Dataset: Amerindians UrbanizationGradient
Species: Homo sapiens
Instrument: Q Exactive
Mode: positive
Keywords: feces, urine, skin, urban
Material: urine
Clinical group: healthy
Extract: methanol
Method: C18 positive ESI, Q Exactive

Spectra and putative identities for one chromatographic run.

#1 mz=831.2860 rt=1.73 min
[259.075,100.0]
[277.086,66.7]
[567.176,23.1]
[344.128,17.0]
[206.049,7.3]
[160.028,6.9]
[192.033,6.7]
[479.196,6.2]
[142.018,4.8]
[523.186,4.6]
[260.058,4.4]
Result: No confident match or formula.

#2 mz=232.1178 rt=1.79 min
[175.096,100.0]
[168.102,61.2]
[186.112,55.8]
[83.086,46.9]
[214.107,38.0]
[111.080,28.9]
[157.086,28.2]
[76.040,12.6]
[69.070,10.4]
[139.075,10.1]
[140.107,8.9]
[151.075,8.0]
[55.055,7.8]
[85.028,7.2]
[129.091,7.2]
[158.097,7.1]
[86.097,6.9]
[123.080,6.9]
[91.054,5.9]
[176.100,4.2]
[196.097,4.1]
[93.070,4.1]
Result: Level 2: Suberyl glycine | C10H17NO5 | [M+H]+ | C(CCCC(=O)NCC(=O)O)CCC(=O)O.
Peak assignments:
  55.055: C4H7+
  69.070: C5H9+
  76.040: C2H6NO2+
  83.086: C6H11+
  93.070: C7H9+
  111.080: C7H11O+
  123.080: C8H11O+
  129.091: C7H13O2+ from *CCCCCCC(=O)O
  139.075: C8H11O2+
  140.107: C8H14NO+
  151.075: C9H11O2+
  157.086: C8H13O3+ from *C(=O)CCCCCCC(=O)O
  168.102: C9H14NO2+
  175.096: C8H15O4+
  186.112: C9H16NO3+
  196.097: C10H14NO3+
  214.107: C10H16NO4+

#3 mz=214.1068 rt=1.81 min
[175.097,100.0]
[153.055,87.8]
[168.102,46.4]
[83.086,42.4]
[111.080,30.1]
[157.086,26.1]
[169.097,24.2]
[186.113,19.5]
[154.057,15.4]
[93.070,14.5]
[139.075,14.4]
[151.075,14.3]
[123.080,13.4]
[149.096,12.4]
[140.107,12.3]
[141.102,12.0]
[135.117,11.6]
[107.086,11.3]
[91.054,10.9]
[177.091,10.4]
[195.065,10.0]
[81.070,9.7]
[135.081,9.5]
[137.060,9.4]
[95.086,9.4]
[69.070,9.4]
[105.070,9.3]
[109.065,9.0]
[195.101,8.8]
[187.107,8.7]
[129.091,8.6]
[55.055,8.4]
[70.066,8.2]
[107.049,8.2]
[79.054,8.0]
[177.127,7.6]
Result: Ion formula C10H16NO4+; adduct and structure open. Estimated probability 1.00.
Peak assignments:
  55.055: C4H7+
  69.070: C5H9+
  70.066: C4H8N+
  79.054: C6H7+
  81.070: C6H9+
  83.086: C6H11+
  91.054: C7H7+
  93.070: C7H9+
  95.086: C7H11+
  105.070: C8H9+
  107.049: C7H7O+
  107.086: C8H11+
  109.065: C7H9O+
  111.080: C7H11O+
  123.080: C8H11O+
  129.091: C7H13O2+
  135.081: C9H11O+
  137.060: C8H9O2+
  139.075: C8H11O2+
  140.107: C8H14NO+
  151.075: C9H11O2+
  153.055: C8H9O3+
  157.086: C8H13O3+
  168.102: C9H14NO2+
  175.097: C8H15O4+
  186.113: C9H16NO3+
Ranked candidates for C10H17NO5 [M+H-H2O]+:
  Suberyl glycine, O=C(O)CCCCCCC(=O)NCC(=O)O (0.30)
  none of these (0.70)

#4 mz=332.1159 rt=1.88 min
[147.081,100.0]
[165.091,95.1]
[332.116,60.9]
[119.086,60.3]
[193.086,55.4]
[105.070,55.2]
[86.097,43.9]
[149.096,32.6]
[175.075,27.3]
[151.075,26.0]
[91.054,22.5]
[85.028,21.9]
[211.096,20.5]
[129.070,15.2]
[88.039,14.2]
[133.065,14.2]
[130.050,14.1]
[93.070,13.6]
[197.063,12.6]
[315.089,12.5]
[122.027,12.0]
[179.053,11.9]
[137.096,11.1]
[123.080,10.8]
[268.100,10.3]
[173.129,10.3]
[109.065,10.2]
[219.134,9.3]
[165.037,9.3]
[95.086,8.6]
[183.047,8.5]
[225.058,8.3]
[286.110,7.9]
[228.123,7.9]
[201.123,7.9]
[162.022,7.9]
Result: Likely formula C14H21NO6S ([M+H]+, ion C14H22NO6S+). Estimated probability 0.82.
Peak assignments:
  85.028: C4H5O2+
  86.097: C5H12N+
  88.039: C3H6NO2+
  91.054: C7H7+
  93.070: C7H9+
  95.086: C7H11+
  105.070: C8H9+
  109.065: C7H9O+
  119.086: C9H11+
  122.027: C3H8NO2S+
  123.080: C8H11O+
  129.070: C10H9+
  130.050: C5H8NO3+
  133.065: C9H9O+
  137.096: C9H13O+
  147.081: C10H11O+
  149.096: C10H13O+
  151.075: C9H11O2+
  162.022: C5H8NO3S+
  165.037: C9H9OS+
  165.091: C10H13O2+
  175.075: C11H11O2+
  179.053: C10H11OS+
  183.047: C9H11O2S+
  193.086: C11H13O3+
  197.063: C10H13O2S+
  211.096: C11H15O4+
  225.058: C11H13O3S+
  228.123: C11H18NO4+
  268.100: C13H18NO3S+
  286.110: C13H20NO4S+
  315.089: C14H19O6S+
  332.116: precursor

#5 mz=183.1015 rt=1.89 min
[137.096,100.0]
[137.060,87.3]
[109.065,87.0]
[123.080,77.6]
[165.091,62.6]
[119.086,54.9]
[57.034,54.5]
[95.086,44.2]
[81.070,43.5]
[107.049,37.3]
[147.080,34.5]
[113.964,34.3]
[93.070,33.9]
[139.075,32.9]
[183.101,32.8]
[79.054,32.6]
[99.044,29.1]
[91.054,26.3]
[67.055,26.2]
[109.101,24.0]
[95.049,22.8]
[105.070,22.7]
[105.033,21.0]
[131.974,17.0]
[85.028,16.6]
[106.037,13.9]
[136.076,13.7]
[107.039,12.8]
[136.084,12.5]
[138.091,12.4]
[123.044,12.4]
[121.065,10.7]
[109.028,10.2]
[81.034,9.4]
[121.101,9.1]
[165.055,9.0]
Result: Level 3: related to the [M+H]+ ion of Dihydroactinidiolide, CC1(C)CCCC2(C)OC(=O)C=C12, with +O -CH2 (+1.9793 Da). Formula C10H14O3, [M+H]+. Treat the relationship as a lead only.
Peak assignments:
  57.034: C3H5O+
  67.055: C5H7+
  79.054: C6H7+
  81.034: C5H5O+
  81.070: C6H9+
  85.028: C4H5O2+
  91.054: C7H7+
  93.070: C7H9+
  95.049: C6H7O+
  95.086: C7H11+
  99.044: C5H7O2+
  105.033: C7H5O+
  105.070: C8H9+
  107.049: C7H7O+
  109.028: C6H5O2+
  109.065: C7H9O+
  109.101: C8H13+
  119.086: C9H11+
  121.065: C8H9O+
  121.101: C9H13+
  123.044: C7H7O2+
  123.080: C8H11O+
  137.096: C9H13O+
  139.075: C8H11O2+
  147.080: C10H11O+
  165.091: C10H13O2+
  183.101: precursor

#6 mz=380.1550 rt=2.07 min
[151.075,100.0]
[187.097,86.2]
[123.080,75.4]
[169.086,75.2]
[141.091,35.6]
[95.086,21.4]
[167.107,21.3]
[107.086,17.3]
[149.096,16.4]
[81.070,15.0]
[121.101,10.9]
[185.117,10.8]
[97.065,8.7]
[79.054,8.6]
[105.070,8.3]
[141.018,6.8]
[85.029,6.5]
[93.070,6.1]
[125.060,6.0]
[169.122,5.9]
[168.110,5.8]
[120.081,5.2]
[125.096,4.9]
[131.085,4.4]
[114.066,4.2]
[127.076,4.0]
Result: Likely formula C15H22O10 ([M+NH4]+, ion C15H26NO10+). Estimated probability 0.88.
Peak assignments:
  79.054: C6H7+
  81.070: C6H9+
  85.029: C4H5O2+
  93.070: C7H9+
  95.086: C7H11+
  97.065: C6H9O+
  105.070: C8H9+
  107.086: C8H11+
  121.101: C9H13+
  123.080: C8H11O+
  125.060: C7H9O2+
  125.096: C8H13O+
  127.076: C7H11O2+
  131.085: C10H11+
  141.018: C6H5O4+
  141.091: C8H13O2+
  149.096: C10H13O+
  151.075: C9H11O2+
  167.107: C10H15O2+
  169.086: C9H13O3+
  169.122: C10H17O2+
  185.117: C10H17O3+
  187.097: C9H15O4+

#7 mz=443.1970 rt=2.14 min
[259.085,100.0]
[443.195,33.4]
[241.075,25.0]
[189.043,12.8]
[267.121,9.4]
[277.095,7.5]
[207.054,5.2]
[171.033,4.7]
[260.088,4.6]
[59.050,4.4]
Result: Not annotated.

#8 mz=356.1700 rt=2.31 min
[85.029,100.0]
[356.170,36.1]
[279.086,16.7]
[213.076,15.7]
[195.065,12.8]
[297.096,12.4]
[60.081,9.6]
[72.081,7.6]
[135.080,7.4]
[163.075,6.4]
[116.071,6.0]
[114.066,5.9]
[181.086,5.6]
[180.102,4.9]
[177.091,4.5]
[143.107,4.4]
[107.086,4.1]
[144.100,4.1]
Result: Ion formula C17H26NO7+; adduct and structure open. Estimated probability 0.97.
Peak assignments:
  60.081: C3H10N+
  72.081: C4H10N+
  85.029: C4H5O2+
  107.086: C8H11+
  116.071: C5H10NO2+
  135.080: C9H11O+
  143.107: C8H15O2+
  163.075: C10H11O2+
  177.091: C11H13O2+
  180.102: C10H14NO2+
  181.086: C10H13O3+
  195.065: C10H11O4+
  213.076: C10H13O5+
  279.086: C14H15O6+
  297.096: C14H17O7+
  356.170: precursor

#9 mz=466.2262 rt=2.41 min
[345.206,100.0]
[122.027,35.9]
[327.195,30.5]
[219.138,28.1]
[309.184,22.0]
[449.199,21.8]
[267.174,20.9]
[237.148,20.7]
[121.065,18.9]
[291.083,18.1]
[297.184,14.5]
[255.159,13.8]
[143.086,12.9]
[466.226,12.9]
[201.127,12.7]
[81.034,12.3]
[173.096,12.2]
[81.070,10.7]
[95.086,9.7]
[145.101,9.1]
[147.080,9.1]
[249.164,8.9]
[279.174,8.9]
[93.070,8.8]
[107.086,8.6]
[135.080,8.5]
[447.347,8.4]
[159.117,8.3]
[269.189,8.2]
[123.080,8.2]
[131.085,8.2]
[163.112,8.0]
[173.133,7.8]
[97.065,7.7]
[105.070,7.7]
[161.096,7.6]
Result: Likely formula C24H35NO6S ([M+H]+, ion C24H36NO6S+). Estimated probability 0.92.
Peak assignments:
  81.034: C5H5O+
  81.070: C6H9+
  93.070: C7H9+
  95.086: C7H11+
  97.065: C6H9O+
  105.070: C8H9+
  107.086: C8H11+
  121.065: C8H9O+
  122.027: C3H8NO2S+
  123.080: C8H11O+
  131.085: C10H11+
  135.080: C9H11O+
  143.086: C11H11+
  145.101: C11H13+
  147.080: C10H11O+
  159.117: C12H15+
  161.096: C11H13O+
  163.112: C11H15O+
  173.096: C12H13O+
  173.133: C13H17+
  201.127: C14H17O+
  219.138: C14H19O2+
  237.148: C14H21O3+
  249.164: C19H21+
  255.159: C14H23O4+
  267.174: C19H23O+
  269.189: C19H25O+
  279.174: C20H23O+
  297.184: C20H25O2+
  309.184: C21H25O2+
  327.195: C21H27O3+
  345.206: C21H29O4+
  449.199: C24H33O6S+
  466.226: precursor

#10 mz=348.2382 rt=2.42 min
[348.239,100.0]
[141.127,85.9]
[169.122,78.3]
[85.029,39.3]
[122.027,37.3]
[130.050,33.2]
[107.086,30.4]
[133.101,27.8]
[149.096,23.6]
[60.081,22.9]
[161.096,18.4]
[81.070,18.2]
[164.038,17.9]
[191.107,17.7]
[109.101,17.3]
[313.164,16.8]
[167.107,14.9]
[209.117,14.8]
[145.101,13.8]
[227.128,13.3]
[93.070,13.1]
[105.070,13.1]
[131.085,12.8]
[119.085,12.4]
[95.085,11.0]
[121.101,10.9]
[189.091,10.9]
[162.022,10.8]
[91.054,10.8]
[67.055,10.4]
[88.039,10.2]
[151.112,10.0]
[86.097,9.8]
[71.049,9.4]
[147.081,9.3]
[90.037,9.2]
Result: Level 3: CAR 10:0;O2 | C17H33NO6 | [M+H]+.
Peak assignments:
  60.081: C3H10N+
  67.055: C5H7+
  71.049: C4H7O+
  81.070: C6H9+
  85.029: C4H5O2+
  86.097: C5H12N+
  88.039: C3H6NO2+
  91.054: C7H7+
  93.070: C7H9+
  95.085: C7H11+
  105.070: C8H9+
  107.086: C8H11+
  109.101: C8H13+
  119.085: C9H11+
  121.101: C9H13+
  130.050: C5H8NO3+
  131.085: C10H11+
  133.101: C10H13+
  141.127: C9H17O+
  145.101: C11H13+
  147.081: C10H11O+
  149.096: C10H13O+
  151.112: C10H15O+
  161.096: C11H13O+
  167.107: C10H15O2+
  169.122: C10H17O2+
  189.091: C12H13O2+
  191.107: C12H15O2+
  348.239: precursor

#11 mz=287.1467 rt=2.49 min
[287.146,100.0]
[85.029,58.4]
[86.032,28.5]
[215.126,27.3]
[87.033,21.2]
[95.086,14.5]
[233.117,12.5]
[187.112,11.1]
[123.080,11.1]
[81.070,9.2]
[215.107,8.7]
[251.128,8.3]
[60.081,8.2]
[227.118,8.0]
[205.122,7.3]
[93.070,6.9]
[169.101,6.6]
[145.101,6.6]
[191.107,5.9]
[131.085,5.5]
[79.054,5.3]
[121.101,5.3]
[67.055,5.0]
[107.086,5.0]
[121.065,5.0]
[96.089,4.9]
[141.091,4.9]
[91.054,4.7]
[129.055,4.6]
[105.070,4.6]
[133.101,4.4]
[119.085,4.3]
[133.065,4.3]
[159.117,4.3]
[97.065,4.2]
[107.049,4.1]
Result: Likely formula C12H24O6 ([M+Na]+, ion C12H24NaO6+). Estimated probability 0.94.
Peak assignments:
  67.055: C5H7+
  79.054: C6H7+
  81.070: C6H9+
  85.029: C4H5O2+
  91.054: C7H7+
  93.070: C7H9+
  95.086: C7H11+
  97.065: C6H9O+
  105.070: C8H9+
  107.049: C7H7O+
  107.086: C8H11+
  119.085: C9H11+
  121.065: C8H9O+
  121.101: C9H13+
  123.080: C8H11O+
  129.055: C6H9O3+
  131.085: C10H11+
  133.065: C9H9O+
  133.101: C10H13+
  141.091: C8H13O2+
  145.101: C11H13+
  191.107: C12H15O2+
  215.126: C9H20NaO4+
  287.146: precursor
Ranked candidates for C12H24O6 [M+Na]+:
  3-[2-[2-(2-propoxyethoxy)ethoxy]ethoxy]propanoic acid, CCCOCCOCCOCCOCCC(=O)O (0.11)
  2-hexoxy-6-(hydroxymethyl)oxane-3,4,5-triol, CCCCCCOC1OC(CO)C(O)C(O)C1O (0.04)
  none of these (0.85)

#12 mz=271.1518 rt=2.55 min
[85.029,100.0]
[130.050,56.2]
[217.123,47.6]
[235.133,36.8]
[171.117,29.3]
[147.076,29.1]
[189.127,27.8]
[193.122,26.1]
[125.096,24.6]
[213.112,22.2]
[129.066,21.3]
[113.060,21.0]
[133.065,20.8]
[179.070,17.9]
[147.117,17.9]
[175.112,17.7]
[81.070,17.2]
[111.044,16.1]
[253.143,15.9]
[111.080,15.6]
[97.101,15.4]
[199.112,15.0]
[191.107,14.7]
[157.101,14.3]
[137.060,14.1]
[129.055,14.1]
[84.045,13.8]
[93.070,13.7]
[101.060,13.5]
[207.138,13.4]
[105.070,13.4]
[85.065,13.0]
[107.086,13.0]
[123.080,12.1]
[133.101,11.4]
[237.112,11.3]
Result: Likely formula C12H24O5 ([M+Na]+, ion C12H24NaO5+). Another ion of the same compound would help confirm this. Estimated probability 0.91.
Peak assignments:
  81.070: C6H9+
  85.029: C4H5O2+
  85.065: C5H9O+
  93.070: C7H9+
  97.101: C7H13+
  101.060: C5H9O2+
  105.070: C8H9+
  107.086: C8H11+
  111.044: C6H7O2+
  111.080: C7H11O+
  113.060: C6H9O2+
  123.080: C8H11O+
  125.096: C8H13O+
  129.055: C6H9O3+
  133.065: C9H9O+
  133.101: C10H13+
  137.060: C8H9O2+
  147.117: C11H15+
  175.112: C12H15O+
  193.122: C12H17O2+

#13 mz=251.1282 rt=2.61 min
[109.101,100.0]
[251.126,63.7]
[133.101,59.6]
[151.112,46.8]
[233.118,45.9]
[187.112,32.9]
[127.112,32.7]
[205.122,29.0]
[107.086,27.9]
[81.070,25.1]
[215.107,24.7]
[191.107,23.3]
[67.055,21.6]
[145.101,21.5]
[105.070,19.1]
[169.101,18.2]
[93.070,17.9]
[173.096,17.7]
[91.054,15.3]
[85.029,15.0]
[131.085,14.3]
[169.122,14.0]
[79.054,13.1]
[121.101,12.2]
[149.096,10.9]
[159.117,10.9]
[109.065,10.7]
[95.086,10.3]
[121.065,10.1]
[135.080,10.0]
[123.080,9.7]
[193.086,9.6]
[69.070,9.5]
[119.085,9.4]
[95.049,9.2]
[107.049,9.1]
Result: Not annotated.

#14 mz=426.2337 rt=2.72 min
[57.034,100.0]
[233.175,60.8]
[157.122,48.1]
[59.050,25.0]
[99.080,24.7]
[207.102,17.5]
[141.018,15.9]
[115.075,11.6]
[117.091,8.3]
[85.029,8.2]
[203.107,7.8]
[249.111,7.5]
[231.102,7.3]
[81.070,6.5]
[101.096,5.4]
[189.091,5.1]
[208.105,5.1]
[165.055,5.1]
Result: Likely formula C18H32O10 ([M+NH4]+, ion C18H36NO10+). Estimated probability 0.98.
Peak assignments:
  57.034: C3H5O+
  59.050: C3H7O+
  81.070: C6H9+
  85.029: C4H5O2+
  99.080: C6H11O+
  101.096: C6H13O+
  115.075: C6H11O2+
  117.091: C6H13O2+
  141.018: C6H5O4+
  157.122: C9H17O2+
  165.055: C9H9O3+
  189.091: C12H13O2+
  203.107: C13H15O2+
  207.102: C12H15O3+
  231.102: C14H15O3+
  233.175: C12H25O4+

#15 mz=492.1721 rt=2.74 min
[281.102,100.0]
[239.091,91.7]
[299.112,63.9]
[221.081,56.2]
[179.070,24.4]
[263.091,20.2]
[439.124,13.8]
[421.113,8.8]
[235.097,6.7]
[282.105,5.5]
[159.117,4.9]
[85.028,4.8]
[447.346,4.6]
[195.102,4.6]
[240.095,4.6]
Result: Likely formula C20H26O13 ([M+NH4]+, ion C20H30NO13+). Estimated probability 0.97.
Peak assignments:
  85.028: C4H5O2+
  159.117: C12H15+
  179.070: C10H11O3+
  195.102: C11H15O3+
  221.081: C12H13O4+
  235.097: C13H15O4+
  239.091: C12H15O5+
  263.091: C14H15O5+
  281.102: C14H17O6+
  299.112: C14H19O7+
  421.113: C20H21O10+
  439.124: C20H23O11+

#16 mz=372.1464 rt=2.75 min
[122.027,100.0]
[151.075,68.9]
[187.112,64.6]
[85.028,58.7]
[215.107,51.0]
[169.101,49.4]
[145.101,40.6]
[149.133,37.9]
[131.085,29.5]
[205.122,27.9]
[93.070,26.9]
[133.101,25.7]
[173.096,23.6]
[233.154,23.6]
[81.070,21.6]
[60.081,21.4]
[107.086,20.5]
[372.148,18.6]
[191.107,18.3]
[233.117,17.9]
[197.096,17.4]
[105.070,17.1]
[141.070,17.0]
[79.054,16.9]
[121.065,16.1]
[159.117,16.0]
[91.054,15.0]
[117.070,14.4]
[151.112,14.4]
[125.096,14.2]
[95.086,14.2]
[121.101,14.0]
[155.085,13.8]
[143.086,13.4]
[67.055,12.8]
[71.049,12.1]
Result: Likely formula C17H25NO6S ([M+H]+, ion C17H26NO6S+). Estimated probability 0.97.
Peak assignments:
  60.081: C3H10N+
  67.055: C5H7+
  71.049: C4H7O+
  79.054: C6H7+
  81.070: C6H9+
  85.028: C4H5O2+
  91.054: C7H7+
  93.070: C7H9+
  95.086: C7H11+
  105.070: C8H9+
  107.086: C8H11+
  117.070: C9H9+
  121.065: C8H9O+
  121.101: C9H13+
  122.027: C3H8NO2S+
  125.096: C8H13O+
  131.085: C10H11+
  133.101: C10H13+
  141.070: C11H9+
  143.086: C11H11+
  145.101: C11H13+
  149.133: C11H17+
  151.075: C9H11O2+
  151.112: C10H15O+
  155.085: C12H11+
  159.117: C12H15+
  169.101: C13H13+
  173.096: C12H13O+
  187.112: C13H15O+
  191.107: C12H15O2+
  197.096: C14H13O+
  205.122: C13H17O2+
  215.107: C14H15O2+
  233.117: C14H17O3+
  233.154: C15H21O2+
  372.148: precursor

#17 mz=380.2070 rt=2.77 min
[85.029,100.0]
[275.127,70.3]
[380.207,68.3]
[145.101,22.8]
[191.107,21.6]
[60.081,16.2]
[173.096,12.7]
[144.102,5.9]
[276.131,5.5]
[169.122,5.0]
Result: Likely formula C20H29NO6 ([M+H]+, ion C20H30NO6+). Estimated probability 0.97.
Peak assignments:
  60.081: C3H10N+
  85.029: C4H5O2+
  144.102: C7H14NO2+
  145.101: C11H13+
  169.122: C10H17O2+
  173.096: C12H13O+
  191.107: C12H15O2+
  275.127: C16H19O4+
  380.207: precursor
Ranked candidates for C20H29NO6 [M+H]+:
  CC(Cc1ccc(C(C)C(=O)O)cc1)C(=O)OC(CC(=O)[O-])C[N+](C)(C)C (in silico) (0.12)
  CC(Cc1ccc(C(C)C(=O)OC(CC(=O)[O-])C[N+](C)(C)C)cc1)C(=O)O (in silico) (0.06)
  none of these (0.82)

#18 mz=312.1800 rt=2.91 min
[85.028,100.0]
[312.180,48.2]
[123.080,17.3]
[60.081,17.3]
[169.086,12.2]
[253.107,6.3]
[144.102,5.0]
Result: Best ion formula, uncertain: C16H26NO5+. Estimated probability 0.74.
Peak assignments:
  60.081: C3H10N+
  85.028: C4H5O2+
  123.080: C8H11O+
  144.102: C7H14NO2+
  169.086: C9H13O3+
  253.107: C13H17O5+
  312.180: precursor
